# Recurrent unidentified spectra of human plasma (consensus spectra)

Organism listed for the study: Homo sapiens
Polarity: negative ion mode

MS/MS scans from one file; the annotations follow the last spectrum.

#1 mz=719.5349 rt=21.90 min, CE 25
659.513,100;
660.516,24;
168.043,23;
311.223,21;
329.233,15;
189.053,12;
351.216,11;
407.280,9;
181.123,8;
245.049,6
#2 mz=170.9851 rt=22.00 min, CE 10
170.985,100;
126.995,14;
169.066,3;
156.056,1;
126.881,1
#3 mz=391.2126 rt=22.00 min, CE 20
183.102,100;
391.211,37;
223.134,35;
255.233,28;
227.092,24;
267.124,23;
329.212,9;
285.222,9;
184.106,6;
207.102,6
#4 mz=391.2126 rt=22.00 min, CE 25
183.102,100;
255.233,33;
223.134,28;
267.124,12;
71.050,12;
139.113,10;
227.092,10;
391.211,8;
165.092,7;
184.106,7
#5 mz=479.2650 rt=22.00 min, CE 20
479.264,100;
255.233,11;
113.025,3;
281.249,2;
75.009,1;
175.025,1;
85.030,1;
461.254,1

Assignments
1 (719.5349): Lipid: SM 32:1;O2 (C37H75N2O6P, [M+HCOO]-).
Fragment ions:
- 168.043 C4H11NO4P-
- 181.123 C11H17O2-
- 189.053 C4H14O6P-
- 311.223 C18H31O4-
- 329.233 C18H33O5-
- 351.216 C20H31O5-
- 659.513 C36H72N2O6P- (C2H4O2 lost)
2 (170.9851): Likely formula C7H5ClO3 ([M-H]-, ion C7H4ClO3-).
Fragment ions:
- 126.995 C6H4ClO- (CO2 lost)
- 170.985 C7H4ClO3- precursor
Possible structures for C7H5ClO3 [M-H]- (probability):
- 5-chlorosalicylic acid, O=C(O)c1cc(Cl)ccc1O 0.30
- Meta-Chloroperoxybenzoic acid, O=C(OO)c1cccc(Cl)c1 0.09
- other 0.61
3 (391.2126): Likely formula C22H32O6 ([M-H]-, ion C22H31O6-).
Fragment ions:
- 183.102 C10H15O3-
- 207.102 C12H15O3- (C10H16O3 lost)
- 223.134 C13H19O3- (C9H12O3 lost)
- 227.092 C11H15O5- (C11H16O lost)
- 267.124 C14H19O5- (C8H12O lost)
- 285.222 C20H29O- (C2H2O5 lost)
- 329.212 C21H29O3- (CH2O3 lost)
- 391.211 C22H31O6- precursor
4 (391.2126): Likely formula C22H32O6 ([M-H]-, ion C22H31O6-).
Fragment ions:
- 71.050 C4H7O-
- 139.113 C9H15O-
- 165.092 C10H13O2-
- 183.102 C10H15O3-
- 223.134 C13H19O3- (C9H12O3 lost)
- 227.092 C11H15O5- (C11H16O lost)
- 267.124 C14H19O5- (C8H12O lost)
- 391.211 C22H31O6- precursor
5 (479.2650): Tentative composition C26H39O8-.
Fragment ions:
- 75.009 C2H3O3-
- 85.030 C4H5O2-
- 113.025 C5H5O3-
- 175.025 C6H7O6-
- 255.233 C16H31O2-
- 281.249 C18H33O2- (C8H6O6 lost)
- 461.254 C26H37O7- (H2O lost)
- 479.264 C26H39O8- precursor
Possible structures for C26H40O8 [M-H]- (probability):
- CC1=C(C=CC(C)CC=CC(C)CC(=O)OC2OC(C(=O)O)C(O)C(O)C2O)C(C)(C)CCC1 0.12
- other 0.88
